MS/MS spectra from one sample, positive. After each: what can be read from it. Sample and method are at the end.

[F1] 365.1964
73.065 [23] C4H9O+
97.065 [40] C6H9O+
99.044 [24] C5H7O2+
107.086 [30] C8H11+
109.065 [31] C7H9O+
121.101 [29] C9H13+
123.081 [46] C8H11O+
165.091 [25] C10H13O2+
301.180 [35] C19H25O3+ (CH2O2 + H2O lost)
319.191 [26] C19H27O4+ (CH2O2 lost)
329.175 [49] C20H25O4+ (2 H2O lost)
347.148 [36]
347.186 [78] C20H27O5+ (H2O lost)
365.196 [100] C20H29O6+ (precursor)
Best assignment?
The ion is C20H29O6+. Confidence 1.00. Observed at 4.9 min.

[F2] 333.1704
95.086 [22] C7H11+
109.065 [28] C7H9O+
113.060 [20] C6H9O2+
123.080 [31] C8H11O+
151.075 [28] C9H11O2+
153.055 [21] C8H9O3+
213.075 [32] C10H13O5+
269.154 [28] C18H21O2+ (CH2O2 + H2O lost)
287.165 [36] C18H23O3+ (CH2O2 lost)
297.149 [20] C19H21O3+ (2 H2O lost)
315.123 [27]
315.160 [70] C19H23O4+ (H2O lost)
315.196 [26]
333.170 [100] C19H25O5+ (precursor)
Annotation?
The ion is C19H25O5+. Confidence 0.99. Observed at 4.9 min.

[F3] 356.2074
57.070 [19] C4H9+
74.096 [100]
109.065 [26] C7H9O+
111.044 [25] C6H7O2+
121.065 [24] C8H9O+
123.081 [20] C8H11O+
227.128 [34] C12H19O4+
275.164 [26] C17H23O3+ (CH7NO3 lost)
293.175 [21] C17H25O4+ (CH5NO2 lost)
303.159 [36] C18H23O4+ (2 H2O + NH3 lost)
321.133 [22]
321.170 [66] C18H25O5+ (H2O + NH3 lost)
339.143 [35]
339.181 [38] C18H27O6+ (NH3 lost)
Best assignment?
The ion is C18H30NO6+. Confidence 1.00. Observed at 5.0 min.

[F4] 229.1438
81.070 [17] C6H9+
91.054 [7] C7H7+
97.065 [5] C6H9O+
105.070 [10] C8H9+
119.086 [8] C9H11+
121.101 [9] C9H13+
123.117 [16] C9H15+
147.117 [67] C11H15+ (CH6O4 lost)
157.101 [12] C12H13+ (H8O4 lost)
165.127 [37] C11H17O+ (CH2O2 + H2O lost)
175.112 [17] C12H15O+ (3 H2O lost)
193.122 [10] C12H17O2+ (2 H2O lost)
211.131 [6]
229.143 [100] C12H21O4+ (precursor)
Best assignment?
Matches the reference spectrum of FA 12:2;O2: C12H20O4, ion [M+H]+. Only the carbons, unsaturation and extra oxygens of the chain are known. Observed at 5.0 min.

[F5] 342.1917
74.096 [88]
109.065 [15] C7H9O+
111.044 [18] C6H7O2+
123.081 [19] C8H11O+
125.060 [13] C7H9O2+
139.075 [14] C8H11O2+
167.070 [14] C9H11O3+
181.086 [19] C10H13O3+
261.149 [29] C16H21O3+ (CH7NO3 lost)
265.145 [16] C15H21O4+ (C2H7NO2 lost)
279.159 [36] C16H23O4+ (CH5NO2 lost)
289.144 [31] C17H21O4+ (2 H2O + NH3 lost)
307.154 [100] C17H23O5+ (H2O + NH3 lost)
325.165 [59] C17H25O6+ (NH3 lost)
Annotation?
The ion is C17H28NO6+. Confidence 1.00. Observed at 5.0 min.

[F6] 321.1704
97.065 [16] C6H9O+
107.086 [14] C8H11+
109.065 [19] C7H9O+
111.044 [13] C6H7O2+
113.060 [15] C6H9O2+
123.080 [23] C8H11O+
243.138 [17] C16H19O2+ (C2H6O3 lost)
257.154 [29] C17H21O2+ (CH2O2 + H2O lost)
261.149 [14] C16H21O3+ (C2H4O2 lost)
275.165 [30] C17H23O3+ (CH2O2 lost)
285.149 [24] C18H21O3+ (2 H2O lost)
303.123 [13]
303.160 [53] C18H23O4+ (H2O lost)
321.170 [100] C18H25O5+ (precursor)
What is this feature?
The ion is C18H25O5+. Confidence 1.00. Observed at 5.1 min.

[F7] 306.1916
55.055 [13] C4H7+
83.086 [14] C6H11+
97.065 [16] C6H9O+
97.102 [37] C7H13+
99.044 [14] C5H7O2+
101.060 [47] C5H9O2+
111.044 [66] C6H7O2+
113.060 [12] C6H9O2+
125.096 [83] C8H13O+
129.055 [64] C6H9O3+
143.107 [100] C8H15O2+
147.065 [35] C6H11O4+
253.143 [27] C14H21O4+ (2 H2O + NH3 lost)
289.165 [52] C14H25O6+ (NH3 lost)
What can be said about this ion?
The ion is C14H28NO6+. Confidence 1.00. Observed at 5.1 min.

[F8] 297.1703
83.086 [48] C6H11+
107.086 [29] C8H11+
109.065 [31] C7H9O+
111.044 [58] C6H7O2+
123.081 [31] C8H11O+
135.080 [67] C9H11O+
169.086 [27] C9H13O3+
191.143 [31] C13H19O+
209.154 [57] C13H21O2+ (C3H4O3 lost)
233.154 [28] C15H21O2+ (CH2O2 + H2O lost)
251.164 [100] C15H23O3+ (CH2O2 lost)
261.149 [36] C16H21O3+ (2 H2O lost)
279.160 [55] C16H23O4+ (H2O lost)
297.170 [33] C16H25O5+ (precursor)
Identity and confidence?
The ion is C16H25O5+. Confidence 0.99. Observed at 5.1 min.

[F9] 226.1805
69.070 [7] C5H9+
81.070 [19] C6H9+
83.086 [20] C6H11+
93.070 [7] C7H9+
95.086 [17] C7H11+
97.101 [14] C7H13+
107.086 [13] C8H11+
121.101 [11] C9H13+
163.148 [26] C12H19+ (CH5NO2 lost)
173.132 [7]
180.174 [51] C12H22N+ (CH2O2 lost)
181.158 [10] C12H21O+ (CH3NO lost)
198.185 [11]
226.180 [100] C13H24NO2+ (precursor)
Annotation?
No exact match. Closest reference: FA 13:1;O2 ([M+H-H2O]+ 227.1642), shifted by -0.9840 (+HN -O). Ion formula C13H24NO2+. Probably O replaced by NH (such as acid to amide); the site is not known. The formula is firmer than the structure. Observed at 5.2 min.

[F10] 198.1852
55.054 [14] C4H7+
57.070 [15] C4H9+
69.070 [23] C5H9+
81.070 [19] C6H9+
83.086 [53] C6H11+
97.065 [17] C6H9O+
97.101 [37] C7H13+
100.076 [16] C5H10NO+ (C7H14 lost)
107.086 [17] C8H11+ (C4H13NO lost)
111.081 [14] C7H11O+ (C5H13N lost)
114.092 [20] C6H12NO+ (C6H12 lost)
163.148 [56] C12H19+ (H2O + NH3 lost)
181.159 [37] C12H21O+ (NH3 lost)
198.185 [100] C12H24NO+ (precursor)
Best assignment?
The ion is C12H24NO+. Confidence 1.00. Observed at 5.2 min.

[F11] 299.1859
83.086 [37] C6H11+
109.101 [91] C8H13+
111.044 [36] C6H7O2+
125.096 [55] C8H13O+
135.080 [38] C9H11O+
137.096 [80] C9H13O+
155.107 [57] C9H15O2+
193.159 [44] C13H21O+
217.159 [33] C15H21O+ (CH6O4 lost)
235.169 [76] C15H23O2+ (CH2O2 + H2O lost)
245.154 [100] C16H21O2+ (3 H2O lost)
253.180 [75] C15H25O3+ (CH2O2 lost)
263.164 [63] C16H23O3+ (2 H2O lost)
281.175 [83] C16H25O4+ (H2O lost)
Best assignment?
The ion is C16H27O5+. Confidence 0.99. Observed at 5.3 min.

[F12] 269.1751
107.086 [46] C8H11+
109.101 [39] C8H13+
111.044 [30] C6H7O2+
113.060 [29] C6H9O2+
121.101 [36] C9H13+
123.080 [100] C8H11O+
123.117 [70] C9H15+
125.096 [77] C8H13O+
137.096 [29] C9H13O+
147.117 [29] C11H15+
153.091 [32] C9H13O2+
191.143 [31] C13H19O+ (C2H6O3 lost)
233.154 [34] C15H21O2+ (2 H2O lost)
251.165 [36] C15H23O3+ (H2O lost)
Which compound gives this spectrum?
The ion is C15H25O4+. Confidence 1.00. Observed at 5.3 min.

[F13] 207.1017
119.086 [6]
123.080 [7]
133.101 [3]
143.086 [4]
147.080 [24] C10H11O+ (C2H4O2 lost)
161.096 [14] C11H13O+ (CH2O2 lost)
165.091 [65] C10H13O2+ (C2H2O lost)
171.080 [3] C12H11O+ (2 H2O lost)
189.091 [47] C12H13O2+ (H2O lost)
207.101 [100] C12H15O3+ (precursor)
What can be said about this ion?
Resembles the [M+H-H2O]+ spectrum of alpha-Cehc (Cc1c(C)c2c(c(C)c1O)CCC(C)(CCC(=O)O)O2, m/z 261.1485); the precursor differs by -C4H6. That gives C12H15O3+. The scaffold is a hypothesis. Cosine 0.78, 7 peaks. Observed at 5.4 min.

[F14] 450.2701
74.096 [31]
97.065 [13] C6H9O+
97.102 [18] C7H13+
99.044 [10] C5H7O2+
107.086 [9] C8H11+
123.080 [9] C8H11O+
125.096 [40] C8H13O+
130.159 [31]
171.102 [14] C9H15O3+
189.112 [48] C9H17O4+
227.128 [65] C12H19O4+
245.139 [100] C12H21O5+
397.223 [13] C21H33O7+ (2 H2O + NH3 lost)
415.233 [38] C21H35O8+ (H2O + NH3 lost)
What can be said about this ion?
The ion is C21H40NO9+. Confidence 1.00. Observed at 5.4 min.

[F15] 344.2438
74.096 [100]
97.065 [29] C6H9O+
109.065 [32] C7H9O+
109.101 [29] C8H13+
113.060 [37] C6H9O2+
123.081 [34] C8H11O+
198.185 [53] C12H24NO+
273.184 [28] C18H25O2+ (H9NO3 lost)
291.195 [87] C18H27O3+ (2 H2O + NH3 lost)
298.238 [34] C17H32NO3+ (CH2O2 lost)
308.222 [91] C18H30NO3+ (2 H2O lost)
309.169 [30]
309.207 [30] C18H29O4+ (H2O + NH3 lost)
326.233 [58] C18H32NO4+ (H2O lost)
Identity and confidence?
The ion is C18H34NO5+. Confidence 1.00. Observed at 5.5 min.

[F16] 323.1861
93.070 [42] C7H9+
95.086 [35] C7H11+
107.086 [35] C8H11+
109.065 [42] C7H9O+
113.060 [34] C6H9O2+
121.065 [39] C8H9O+
121.101 [34] C9H13+
123.081 [76] C8H11O+
136.088 [62] C9H12O+•
259.169 [43] C17H23O2+ (CH2O2 + H2O lost)
277.180 [46] C17H25O3+ (CH2O2 lost)
287.165 [39] C18H23O3+ (2 H2O lost)
305.175 [84] C18H25O4+ (H2O lost)
323.185 [100] C18H27O5+ (precursor)
Best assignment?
The ion is C18H27O5+. Confidence 0.99. Observed at 5.5 min.

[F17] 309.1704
59.049 [68] C3H7O+
95.086 [24] C7H11+
107.086 [24] C8H11+
109.065 [26] C7H9O+
109.101 [29] C8H13+
121.101 [31] C9H13+
123.081 [100] C8H11O+
137.096 [25] C9H13O+
245.154 [27] C16H21O2+ (CH2O2 + H2O lost)
249.149 [37] C15H21O3+ (C2H4O2 lost)
263.165 [30] C16H23O3+ (CH2O2 lost)
291.159 [50] C17H23O4+ (H2O lost)
291.196 [42]
309.169 [77] C17H25O5+ (precursor)
What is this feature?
The ion is C17H25O5+. Confidence 0.96. Co-elutes with F15, which gives this ion as a fragment: possibly formed in the source. Observed at 5.5 min.

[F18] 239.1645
59.049 [5] C3H7O+
89.060 [5]
101.060 [17] C5H9O2+
121.101 [26] C9H13+
123.081 [100] C8H11O+
139.112 [9] C9H15O+
163.075 [5]
163.112 [12] C11H15O+ (C3H8O2 lost)
181.122 [12] C11H17O2+ (C3H6O lost)
203.143 [6] C14H19O+ (2 H2O lost)
221.154 [8] C14H21O2+ (H2O lost)
239.164 [11] C14H23O3+ (precursor)
What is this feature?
The ion is C14H23O3+. Confidence 0.97. Observed at 5.5 min.

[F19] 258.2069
81.070 [5] C6H9+
95.086 [12] C7H11+
107.086 [5] C8H11+
109.101 [6] C8H13+
113.060 [7] C6H9O2+
121.101 [7] C9H13+
135.117 [5] C10H15+
177.164 [8] C13H21+ (CH7NO3 lost)
194.162 [5]
194.190 [17] C13H24N+ (CH2O2 + H2O lost)
223.134 [5]
223.169 [8] C14H23O2+ (H2O + NH3 lost)
240.196 [100] C14H26NO2+ (H2O lost)
241.143 [5]
What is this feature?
Likely formula C14H27NO3 ([M+H]+, ion C14H28NO3+). Confidence 0.97. Observed at 5.6 min.
Ranked candidates for C14H27NO3 [M+H]+: 14-amino-14-oxotetradecanoic acid, NC(=O)CCCCCCCCCCCCC(=O)O (in silico) (12%); 14-amino-7-oxotetradecanoic acid, NCCCCCCCC(=O)CCCCCC(=O)O (6%); not listed (82%)

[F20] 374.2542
74.096 [100]
97.065 [27] C6H9O+
109.065 [18] C7H9O+
109.101 [21] C8H13+
111.044 [19] C6H7O2+
111.081 [17] C7H11O+
113.060 [37] C6H9O2+
123.081 [23] C8H11O+
125.096 [17] C8H13O+
149.133 [20] C11H17+
153.091 [20] C9H13O2+
321.206 [24] C19H29O4+ (2 H2O + NH3 lost)
339.217 [24] C19H31O5+ (H2O + NH3 lost)
357.228 [26] C19H33O6+ (NH3 lost)
Identity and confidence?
The ion is C19H36NO6+. Confidence 0.91. Observed at 5.7 min.

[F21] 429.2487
57.070 [42] C4H9+
74.097 [86]
83.049 [40] C5H7O+
97.065 [55] C6H9O+
109.065 [27] C7H9O+
113.060 [31] C6H9O2+
121.101 [29] C9H13+
123.080 [42] C8H11O+
130.159 [66]
149.096 [44] C10H13O+
229.159 [61] C16H21O+
247.169 [40] C16H23O2+
275.164 [61]
411.238 [100] C22H35O7+ (H2O lost)
Identity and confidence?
Likely formula C22H36O8 ([M+H]+, ion C22H37O8+). Confidence 0.95. Observed at 5.7 min.

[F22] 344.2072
57.070 [57] C4H9+
74.097 [19]
97.065 [17] C6H9O+
99.044 [15] C5H7O2+
109.101 [10] C8H13+
123.081 [16] C8H11O+
179.107 [10] C11H15O2+
219.175 [19] C15H23O+
235.170 [9] C15H23O2+
263.164 [100] C16H23O3+ (CH7NO3 lost)
291.160 [90] C17H23O4+ (2 H2O + NH3 lost)
291.196 [29]
309.170 [55] C17H25O5+ (H2O + NH3 lost)
309.206 [17]
What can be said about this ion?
Likely formula C17H26O6 ([M+NH4]+, ion C17H30NO6+). Confidence 0.91. Observed at 5.7 min.

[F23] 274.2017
69.034 [10] C4H5O+
85.065 [29] C5H9O+
93.070 [10] C7H9+
95.086 [19] C7H11+
97.065 [14] C6H9O+
97.102 [8] C7H13+
99.044 [10] C5H7O2+
99.081 [73] C6H11O+
101.060 [20] C5H9O2+
121.101 [100] C9H13+
125.096 [23] C8H13O+
139.112 [25] C9H15O+
143.107 [16] C8H15O2+
257.175 [12] C14H25O4+ (NH3 lost)
Annotation?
The ion is C14H28NO4+. Confidence 0.98. Observed at 5.8 min.

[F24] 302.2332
72.081 [42]
81.070 [20] C6H9+
95.086 [71] C7H11+
97.065 [18] C6H9O+
107.086 [18] C8H11+
109.101 [45] C8H13+
121.101 [26] C9H13+
123.080 [25] C8H11O+
125.096 [44] C8H13O+
189.112 [67] C9H17O4+
203.180 [100] C15H23+ (CH9NO4 lost)
221.190 [23] C15H25O+ (CH7NO3 lost)
249.185 [34] C16H25O2+ (2 H2O + NH3 lost)
267.196 [37] C16H27O3+ (H2O + NH3 lost)
Identity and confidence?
The ion is C16H32NO4+. Confidence 1.00. Observed at 5.8 min.

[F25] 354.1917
74.096 [100]
109.065 [19] C7H9O+
113.060 [18] C6H9O2+
123.080 [25] C8H11O+
130.159 [24]
137.060 [82] C8H9O2+
153.055 [45] C8H9O3+
169.085 [20] C9H13O3+
273.185 [19]
301.180 [16]
319.154 [20] C18H23O5+ (H2O + NH3 lost)
319.191 [32]
337.169 [24]
337.197 [25]
Which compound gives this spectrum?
The ion is C18H28NO6+. Confidence 1.00. Observed at 5.9 min.

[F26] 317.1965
55.054 [13] C4H7+
69.070 [17] C5H9+
83.049 [14] C5H7O+
95.086 [12] C7H11+
97.065 [17] C6H9O+
101.060 [68] C5H9O2+
107.086 [12] C8H11+
111.044 [100] C6H7O2+
129.055 [79] C6H9O3+
135.117 [37] C10H15+
147.065 [40] C6H11O4+
153.128 [55] C10H17O+
171.138 [42] C10H19O2+
281.176 [16] C16H25O4+ (2 H2O lost)
Identity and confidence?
Likely formula C16H28O6 ([M+H]+, ion C16H29O6+). Confidence 0.95. Observed at 5.9 min.

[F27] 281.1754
57.070 [60] C4H9+
95.086 [37] C7H11+
107.086 [22] C8H11+
109.101 [47] C8H13+
111.045 [21] C6H7O2+
121.101 [30] C9H13+
123.081 [43] C8H11O+
137.096 [83] C9H13O+
189.164 [30] C14H21+ (C2H4O4 lost)
217.159 [23] C15H21O+ (CH2O2 + H2O lost)
235.170 [62] C15H23O2+ (CH2O2 lost)
245.154 [95] C16H21O2+ (2 H2O lost)
263.165 [100] C16H23O3+ (H2O lost)
281.175 [76] C16H25O4+ (precursor)
Identity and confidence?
The ion is C16H25O4+. Confidence 1.00. Observed at 6.0 min.

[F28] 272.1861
57.070 [5] C4H9+
95.086 [7] C7H11+
97.065 [5] C6H9O+
99.044 [6] C5H7O2+
109.101 [10] C8H13+
137.096 [5] C9H13O+
139.075 [5] C8H11O2+
149.133 [5] C11H17+
151.148 [4] C11H19+
195.138 [100] C12H19O2+ (C2H7NO2 lost)
208.206 [6]
254.211 [41]
255.159 [73] C14H23O4+ (NH3 lost)
Best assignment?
Likely formula C14H22O4 ([M+NH4]+, ion C14H26NO4+). Confidence 0.95. Observed at 6.0 min.

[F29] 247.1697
109.101 [5] C8H13+
111.080 [10] C7H11O+
119.085 [6] C9H11+
133.101 [5] C10H13+
137.096 [33] C9H13O+
159.117 [6] C12H15+ (C4H8O2 lost)
173.132 [11] C13H17+ (C3H6O2 lost)
187.112 [6] C13H15O+ (C3H8O lost)
201.164 [5] C15H21+ (CH2O2 lost)
211.112 [6]
211.148 [10] C16H19+ (2 H2O lost)
229.122 [6]
229.159 [21] C16H21O+ (H2O lost)
247.169 [100] C16H23O2+ (precursor)
Which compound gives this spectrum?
The ion is C16H23O2+. Confidence 1.00. Observed at 6.1 min.

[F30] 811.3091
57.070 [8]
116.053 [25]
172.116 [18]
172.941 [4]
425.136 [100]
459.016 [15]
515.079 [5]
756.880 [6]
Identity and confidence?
Unassigned. Observed at 6.3 min.

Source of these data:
Organism listed for the study: Cyanobacteria
Mass spectrometer: Q Exactive
Study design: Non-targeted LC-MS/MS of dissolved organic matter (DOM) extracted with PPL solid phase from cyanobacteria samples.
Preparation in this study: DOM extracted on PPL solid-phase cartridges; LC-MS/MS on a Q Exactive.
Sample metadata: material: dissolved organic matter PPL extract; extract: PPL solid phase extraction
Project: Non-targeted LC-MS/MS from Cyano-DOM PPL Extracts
